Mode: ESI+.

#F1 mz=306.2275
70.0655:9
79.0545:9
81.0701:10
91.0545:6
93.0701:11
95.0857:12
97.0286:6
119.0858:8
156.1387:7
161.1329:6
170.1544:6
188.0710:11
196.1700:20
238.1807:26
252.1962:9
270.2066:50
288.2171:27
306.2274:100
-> Ion C15H32NO5+, likely [M+H]+ of C15H31NO5; structure open. Eluted at 461 s.
Assigned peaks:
70.0655 C4H8N+
79.0545 C6H7+
81.0701 C6H9+
91.0545 C7H7+
93.0701 C7H9+
95.0857 C7H11+
97.0286 C5H5O2+
119.0858 C9H11+
156.1387 C9H18NO+
161.1329 C12H17+
170.1544 C10H20NO+
196.1700 C12H22NO+
238.1807 C14H24NO2+
252.1962 C15H26NO2+
270.2066 C15H28NO3+
288.2171 C15H30NO4+
306.2274 C15H32NO5+ precursor

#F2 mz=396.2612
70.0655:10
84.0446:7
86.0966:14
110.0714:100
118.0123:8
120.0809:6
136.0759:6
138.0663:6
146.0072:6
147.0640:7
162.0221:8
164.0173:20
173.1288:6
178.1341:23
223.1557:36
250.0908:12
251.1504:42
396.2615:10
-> Ion C19H34N5O4+, likely [M+H]+ of C19H33N5O4; structure open. Eluted at 475 s.
Assigned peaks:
70.0655 C4H8N+
84.0446 C4H6NO+
86.0966 C5H12N+
110.0714 C5H8N3+
120.0809 C8H10N+
136.0759 C8H10NO+
138.0663 C6H8N3O+
173.1288 C8H17N2O2+
178.1341 C10H16N3+
223.1557 C11H19N4O+
251.1504 C12H19N4O2+
396.2615 C19H34N5O4+ precursor

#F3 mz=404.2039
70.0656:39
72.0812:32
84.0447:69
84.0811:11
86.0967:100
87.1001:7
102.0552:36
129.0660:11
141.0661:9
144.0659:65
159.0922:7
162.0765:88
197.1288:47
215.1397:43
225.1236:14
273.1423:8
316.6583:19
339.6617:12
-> Ion C17H30N3O8+, likely [M+H]+ of C17H29N3O8; structure open. Eluted at 463 s.
Assigned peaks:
70.0656 C4H8N+
72.0812 C4H10N+
84.0447 C4H6NO+
84.0811 C5H10N+
86.0967 C5H12N+
102.0552 C4H8NO2+
129.0660 C5H9N2O2+
141.0661 C6H9N2O2+
144.0659 C6H10NO3+
159.0922 C10H11N2+
162.0765 C6H12NO4+
197.1288 C10H17N2O2+
215.1397 C10H19N2O3+
225.1236 C11H17N2O3+

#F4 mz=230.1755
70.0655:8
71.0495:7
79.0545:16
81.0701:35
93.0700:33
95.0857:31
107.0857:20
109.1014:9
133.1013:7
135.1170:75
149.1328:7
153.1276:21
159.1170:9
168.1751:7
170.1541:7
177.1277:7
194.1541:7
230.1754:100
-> Ion formula C12H24NO3+; adduct and structure open. Eluted at 469 s.
Assigned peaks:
70.0655 C4H8N+
71.0495 C4H7O+
79.0545 C6H7+
81.0701 C6H9+
93.0700 C7H9+
95.0857 C7H11+
107.0857 C8H11+
109.1014 C8H13+
133.1013 C10H13+
135.1170 C10H15+
149.1328 C11H17+
153.1276 C10H17O+
159.1170 C12H15+
168.1751 C11H22N+
170.1541 C10H20NO+
177.1277 C12H17O+
194.1541 C12H20NO+
230.1754 C12H24NO3+ precursor

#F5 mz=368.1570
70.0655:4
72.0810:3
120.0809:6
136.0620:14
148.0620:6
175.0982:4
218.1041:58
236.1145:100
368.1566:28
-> Ion C15H22N5O6+, likely [M+H]+ of C15H21N5O6; structure open. Class: Purine nucleosides. Eluted at 473 s.
Assigned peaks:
120.0809 C8H10N+
136.0620 C5H6N5+
148.0620 C6H6N5+
218.1041 C10H12N5O+
236.1145 C10H14N5O2+
368.1566 C15H22N5O6+ precursor
Ranked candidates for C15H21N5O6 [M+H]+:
O=C(O)CCCCNc1ncnc2c1ncn2C1OC(CO)C(O)C1O: 0.22
CC(CCNc1ncnc2c1ncn2C1OC(CO)C(O)C1O)C(=O)O (in silico): 0.16
not listed: 0.62

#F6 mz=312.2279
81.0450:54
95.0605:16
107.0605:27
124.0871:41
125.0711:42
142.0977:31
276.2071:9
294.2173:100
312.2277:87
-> Ion C16H30N3O3+, likely [M+H]+ of C16H29N3O3; structure open. Eluted at 474 s.
Assigned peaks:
81.0450 C4H5N2+
95.0605 C5H7N2+
107.0605 C6H7N2+
124.0871 C6H10N3+
125.0711 C6H9N2O+
142.0977 C6H12N3O+
276.2071 C16H26N3O+
294.2173 C16H28N3O2+
312.2277 C16H30N3O3+ precursor
Ranked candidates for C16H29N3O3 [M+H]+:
O=C(CCCCCCCCCO)NC(CO)Cc1cnc[nH]1 (in silico): 0.13
not listed: 0.87

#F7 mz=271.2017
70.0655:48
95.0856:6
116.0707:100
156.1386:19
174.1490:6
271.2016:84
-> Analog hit: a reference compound | CCCCCCCC(=O)N1CCCC1C(=O)O | [M+H]+ | delta +29.0265 | +CH3N. Likely C14H26N2O3, observed as [M+H]+. The link is tentative. Eluted at 472 s.
Assigned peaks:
70.0655 C4H8N+
116.0707 C5H10NO2+
156.1386 C9H18NO+
271.2016 C14H27N2O3+ precursor

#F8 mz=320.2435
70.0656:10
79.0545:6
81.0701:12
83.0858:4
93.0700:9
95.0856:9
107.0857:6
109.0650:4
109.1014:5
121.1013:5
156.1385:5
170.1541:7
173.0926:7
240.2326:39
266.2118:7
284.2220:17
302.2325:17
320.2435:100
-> Ion C16H34NO5+, likely [M+H]+ of C16H33NO5; structure open. Eluted at 465 s.
Assigned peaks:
70.0656 C4H8N+
79.0545 C6H7+
81.0701 C6H9+
83.0858 C6H11+
93.0700 C7H9+
95.0856 C7H11+
107.0857 C8H11+
109.0650 C7H9O+
109.1014 C8H13+
121.1013 C9H13+
156.1385 C9H18NO+
170.1541 C10H20NO+
240.2326 C15H30NO+
266.2118 C16H28NO2+
284.2220 C16H30NO3+
302.2325 C16H32NO4+
320.2435 C16H34NO5+ precursor

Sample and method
Organism or sample type: Solanum lycopersicum
Instrument: Q Exactive
Material: Locular Tissue
Method: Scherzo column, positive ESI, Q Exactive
Extract: methanol-water (1:1)
Study: Tomato Endophyte Positive Mode
